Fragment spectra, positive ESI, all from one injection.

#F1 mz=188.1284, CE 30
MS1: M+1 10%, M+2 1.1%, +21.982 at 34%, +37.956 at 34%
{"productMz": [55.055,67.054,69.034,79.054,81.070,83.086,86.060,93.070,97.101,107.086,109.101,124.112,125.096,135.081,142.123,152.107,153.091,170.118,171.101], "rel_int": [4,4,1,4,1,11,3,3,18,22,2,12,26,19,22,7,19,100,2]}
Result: C9H18NO3+; most likely C9H17NO3 as [M+H]+. No structure assigned. RT 12 s.
Chance of each structure for C9H17NO3 [M+H]+: 9-amino-9-oxononanoic acid, NC(=O)CCCCCCCC(=O)O, p=0.35 | 8-amino-7-oxononanoic acid, CC(N)C(=O)CCCCCC(=O)O, p=0.07 | 8-amino-2-methyl-8-oxooctanoic acid, CC(CCCCCC(N)=O)C(=O)O, p=0.05 | none of these, p=0.53
Annotated peaks: 170.118 C9H16NO2+ | 153.091 C9H13O2+ | 152.107 C9H14NO+ | 142.123 C8H16NO+ | 135.081 C9H11O+ | 125.096 C8H13O+ | 124.112 C8H14N+ | 107.086 C8H11+ | 97.101 C7H13+ | 83.086 C6H11+ | 67.054 C5H7+ | 55.055 C4H7+

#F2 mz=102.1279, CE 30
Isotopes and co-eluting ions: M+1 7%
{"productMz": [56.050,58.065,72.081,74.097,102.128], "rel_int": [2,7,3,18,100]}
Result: C6H16N+; most likely C6H15N as [M+H]+. No structure assigned. RT 14 s.
Chance of each structure for C6H15N [M+H]+: Triethylamine, CCN(CC)CC, p=0.45 | none of these, p=0.55
Annotated peaks: 102.128 precursor | 74.097 C4H12N+ | 72.081 C4H10N+ | 58.065 C3H8N+

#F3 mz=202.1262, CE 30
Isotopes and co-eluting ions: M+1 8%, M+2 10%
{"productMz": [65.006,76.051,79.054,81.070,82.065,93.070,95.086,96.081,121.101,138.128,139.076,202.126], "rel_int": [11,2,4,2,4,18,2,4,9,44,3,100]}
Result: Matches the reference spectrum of 9-methanesulfinylnonanenitrile. Formula C10H19NOS, ion [M+H]+, structure CS(=O)CCCCCCCCC#N. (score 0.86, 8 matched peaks). RT 14 s.
Annotated peaks: 202.126 precursor | 138.128 C9H16N+ (*CCCCCCCCC#N) | 121.101 C9H13+ | 96.081 C6H10N+ (*CCCCCC#N) | 95.086 C7H11+ | 93.070 C7H9+ | 82.065 C5H8N+ (*CCCCC#N) | 81.070 C6H9+ | 79.054 C6H7+

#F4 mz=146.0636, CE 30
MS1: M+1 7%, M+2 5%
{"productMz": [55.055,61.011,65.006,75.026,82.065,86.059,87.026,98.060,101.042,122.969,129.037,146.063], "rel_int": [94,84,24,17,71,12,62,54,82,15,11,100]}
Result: The ion is C6H12NOS+. RT 14 s.
Annotated peaks: 146.063 precursor | 129.037 C6H9OS+ | 101.042 C5H9S+ | 98.060 C5H8NO+ | 87.026 C4H7S+ | 86.059 C4H8NO+ | 82.065 C5H8N+ | 75.026 C3H7S+ | 65.006 CH5OS+ | 61.011 C2H5S+ | 55.055 C4H7+

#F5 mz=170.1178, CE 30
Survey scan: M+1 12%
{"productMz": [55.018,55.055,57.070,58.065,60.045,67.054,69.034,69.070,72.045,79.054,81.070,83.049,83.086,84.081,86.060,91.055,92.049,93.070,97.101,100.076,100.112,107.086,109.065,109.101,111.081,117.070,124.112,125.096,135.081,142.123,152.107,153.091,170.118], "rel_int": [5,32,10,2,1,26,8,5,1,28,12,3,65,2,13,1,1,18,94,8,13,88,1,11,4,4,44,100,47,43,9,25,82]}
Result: The ion is C9H16NO2+. RT 14 s.
Annotated peaks: 170.118 precursor | 153.091 C9H13O2+ | 152.107 C9H14NO+ | 142.123 C8H16NO+ | 135.081 C9H11O+ | 125.096 C8H13O+ | 124.112 C8H14N+ | 117.070 C9H9+ | 111.081 C7H11O+ | 109.101 C8H13+ | 107.086 C8H11+ | 100.112 C6H14N+ | 100.076 C5H10NO+ | 97.101 C7H13+ | 93.070 C7H9+ | 86.060 C4H8NO+ | 83.086 C6H11+ | 81.070 C6H9+ | 79.054 C6H7+ | 69.070 C5H9+ | 69.034 C4H5O+ | 67.054 C5H7+ | 57.070 C4H9+ | 55.055 C4H7+ | 55.018 C3H3O+

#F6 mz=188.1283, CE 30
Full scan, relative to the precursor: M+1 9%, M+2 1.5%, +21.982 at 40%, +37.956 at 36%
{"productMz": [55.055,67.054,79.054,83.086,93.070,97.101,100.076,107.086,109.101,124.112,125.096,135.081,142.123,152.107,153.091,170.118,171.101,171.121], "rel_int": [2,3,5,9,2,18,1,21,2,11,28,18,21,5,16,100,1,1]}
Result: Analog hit: Azelaic acid | O=C(O)CCCCCCCC(=O)O | [M+H]+ | delta -0.9840 | +HN -O. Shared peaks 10, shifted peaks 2. That gives C9H17NO3 ([M+H]+). Suggests O replaced by NH (such as acid to amide). The link is tentative. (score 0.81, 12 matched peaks). RT 15 s.
Annotated peaks: 171.101 C9H15O3+ | 170.118 C9H16NO2+ | 153.091 C9H13O2+ | 152.107 C9H14NO+ | 142.123 C8H16NO+ | 135.081 C9H11O+ | 125.096 C8H13O+ | 124.112 C8H14N+ | 109.101 C8H13+ | 107.086 C8H11+ | 97.101 C7H13+ | 93.070 C7H9+ | 83.086 C6H11+ | 79.054 C6H7+ | 67.054 C5H7+ | 55.055 C4H7+

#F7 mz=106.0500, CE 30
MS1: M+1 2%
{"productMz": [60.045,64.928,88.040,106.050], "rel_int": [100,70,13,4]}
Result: C3H8NO3+; most likely C3H7NO3 as [M+H]+. No structure assigned. RT 16 s.
Chance of each structure for C3H7NO3 [M+H]+: SERINE, NC(CO)C(=O)O, p=0.41 | none of these, p=0.59
Annotated peaks: 106.050 precursor | 88.040 C3H6NO2+ | 60.045 C2H6NO+

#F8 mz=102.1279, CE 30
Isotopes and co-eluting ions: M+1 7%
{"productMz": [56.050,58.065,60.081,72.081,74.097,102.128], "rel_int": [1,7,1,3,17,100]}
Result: C6H16N+; most likely C6H15N as [M+H]+. No structure assigned. RT 17 s.
Chance of each structure for C6H15N [M+H]+: Triethylamine, CCN(CC)CC, p=0.45 | none of these, p=0.55
Annotated peaks: 102.128 precursor | 74.097 C4H12N+ | 72.081 C4H10N+ | 58.065 C3H8N+

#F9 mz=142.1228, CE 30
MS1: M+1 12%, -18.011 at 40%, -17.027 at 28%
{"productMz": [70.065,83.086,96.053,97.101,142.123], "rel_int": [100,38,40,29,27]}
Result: The ion is C8H16NO+. RT 17 s.
Chance of each structure for C8H17NO2 [M+H-H2O]+: Pregabalin, CC(C)CC(CN)CC(=O)O, p=0.13 | none of these, p=0.87
Annotated peaks: 142.123 precursor | 97.101 C7H13+ | 83.086 C6H11+ | 70.065 C4H8N+

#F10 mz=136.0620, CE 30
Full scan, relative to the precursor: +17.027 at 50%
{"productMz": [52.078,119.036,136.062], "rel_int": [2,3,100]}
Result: The ion is C5H6N5+. RT 17 s.
Annotated peaks: 136.062 precursor | 119.036 C5H3N4+

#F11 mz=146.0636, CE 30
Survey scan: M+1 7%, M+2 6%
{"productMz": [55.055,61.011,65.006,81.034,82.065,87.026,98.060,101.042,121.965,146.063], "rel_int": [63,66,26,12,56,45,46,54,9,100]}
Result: The ion is C6H12NOS+. RT 17 s.
Annotated peaks: 146.063 precursor | 101.042 C5H9S+ | 98.060 C5H8NO+ | 87.026 C4H7S+ | 82.065 C5H8N+ | 81.034 C5H5O+ | 65.006 CH5OS+ | 61.011 C2H5S+ | 55.055 C4H7+

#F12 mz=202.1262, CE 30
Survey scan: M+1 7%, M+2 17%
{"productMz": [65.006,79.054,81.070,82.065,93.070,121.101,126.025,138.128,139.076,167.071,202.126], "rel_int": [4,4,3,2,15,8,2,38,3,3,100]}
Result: Level 3: C10H19NOS | [M+H]+ | 9-methanesulfinylnonanenitrile or isomer | CS(=O)CCCCCCCCC#N. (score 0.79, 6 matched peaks). RT 18 s.
Annotated peaks: 202.126 precursor | 138.128 C9H16N+ | 121.101 C9H13+ | 93.070 C7H9+ | 82.065 C5H8N+ | 81.070 C6H9+ | 79.054 C6H7+

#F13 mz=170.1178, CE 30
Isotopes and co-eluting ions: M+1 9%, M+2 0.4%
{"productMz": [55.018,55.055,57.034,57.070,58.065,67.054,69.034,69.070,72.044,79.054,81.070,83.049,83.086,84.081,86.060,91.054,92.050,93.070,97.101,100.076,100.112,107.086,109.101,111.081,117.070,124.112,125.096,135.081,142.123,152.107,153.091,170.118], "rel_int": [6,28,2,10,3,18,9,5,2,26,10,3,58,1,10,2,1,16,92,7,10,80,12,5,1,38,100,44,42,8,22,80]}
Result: The ion is C9H16NO2+. RT 18 s.
Annotated peaks: 170.118 precursor | 153.091 C9H13O2+ | 152.107 C9H14NO+ | 142.123 C8H16NO+ | 135.081 C9H11O+ | 125.096 C8H13O+ | 124.112 C8H14N+ | 111.081 C7H11O+ | 109.101 C8H13+ | 107.086 C8H11+ | 100.112 C6H14N+ | 100.076 C5H10NO+ | 97.101 C7H13+ | 93.070 C7H9+ | 86.060 C4H8NO+ | 83.086 C6H11+ | 81.070 C6H9+ | 79.054 C6H7+ | 69.070 C5H9+ | 69.034 C4H5O+ | 67.054 C5H7+ | 57.070 C4H9+ | 55.055 C4H7+ | 55.018 C3H3O+

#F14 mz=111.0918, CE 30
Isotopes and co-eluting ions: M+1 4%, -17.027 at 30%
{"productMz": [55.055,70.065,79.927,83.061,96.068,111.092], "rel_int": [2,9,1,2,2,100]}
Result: The ion is C6H11N2+. RT 18 s.
Annotated peaks: 111.092 precursor | 83.061 C4H7N2+ | 70.065 C4H8N+ | 55.055 C4H7+

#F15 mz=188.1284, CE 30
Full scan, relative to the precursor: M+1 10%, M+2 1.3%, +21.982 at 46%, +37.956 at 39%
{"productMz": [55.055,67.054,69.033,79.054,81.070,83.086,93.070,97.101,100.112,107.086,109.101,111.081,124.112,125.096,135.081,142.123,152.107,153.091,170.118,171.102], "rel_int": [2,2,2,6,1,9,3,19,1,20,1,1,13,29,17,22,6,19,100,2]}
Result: C9H18NO3+; most likely C9H17NO3 as [M+H]+. No structure assigned. RT 19 s.
Chance of each structure for C9H17NO3 [M+H]+: 9-amino-9-oxononanoic acid, NC(=O)CCCCCCCC(=O)O, p=0.35 | 8-amino-7-oxononanoic acid, CC(N)C(=O)CCCCCC(=O)O, p=0.07 | 8-amino-2-methyl-8-oxooctanoic acid, CC(CCCCCC(N)=O)C(=O)O, p=0.05 | none of these, p=0.53
Annotated peaks: 170.118 C9H16NO2+ | 153.091 C9H13O2+ | 152.107 C9H14NO+ | 142.123 C8H16NO+ | 135.081 C9H11O+ | 125.096 C8H13O+ | 124.112 C8H14N+ | 107.086 C8H11+ | 97.101 C7H13+ | 83.086 C6H11+ | 79.054 C6H7+

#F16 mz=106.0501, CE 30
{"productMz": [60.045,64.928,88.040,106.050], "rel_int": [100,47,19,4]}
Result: C3H8NO3+; most likely C3H7NO3 as [M+H]+. No structure assigned. RT 19 s.
Chance of each structure for C3H7NO3 [M+H]+: SERINE, NC(CO)C(=O)O, p=0.41 | none of these, p=0.59
Annotated peaks: 106.050 precursor | 88.040 C3H6NO2+ | 60.045 C2H6NO+

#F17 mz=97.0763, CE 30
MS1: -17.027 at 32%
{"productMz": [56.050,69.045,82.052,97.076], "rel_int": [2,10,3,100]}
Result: The ion is C5H9N2+. RT 20 s.
Chance of each structure: 2-ethyl-1H-imidazole, CCc1ncc[nH]1 as [M+H]+, p=0.25 | 1,3-dimethylimidazolium, Cn1cc[n+](C)c1 as [M]+, p=0.06 | none of these, p=0.69
Annotated peaks: 97.076 precursor | 69.045 C3H5N2+ | 56.050 C3H6N+

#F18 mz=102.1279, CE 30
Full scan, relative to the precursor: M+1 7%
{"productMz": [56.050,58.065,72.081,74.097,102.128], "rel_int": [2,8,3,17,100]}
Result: C6H16N+; most likely C6H15N as [M+H]+. No structure assigned. RT 20 s.
Chance of each structure for C6H15N [M+H]+: Triethylamine, CCN(CC)CC, p=0.45 | none of these, p=0.55
Annotated peaks: 102.128 precursor | 74.097 C4H12N+ | 72.081 C4H10N+ | 58.065 C3H8N+

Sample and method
Organism or sample type: Arabidopsis thaliana
MS platform: Thermo Q Exactive HF hybrid Orbitrap
Run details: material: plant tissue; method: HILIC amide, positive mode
Study: Arabidopsis Nit1 knockout metabolomics
Repository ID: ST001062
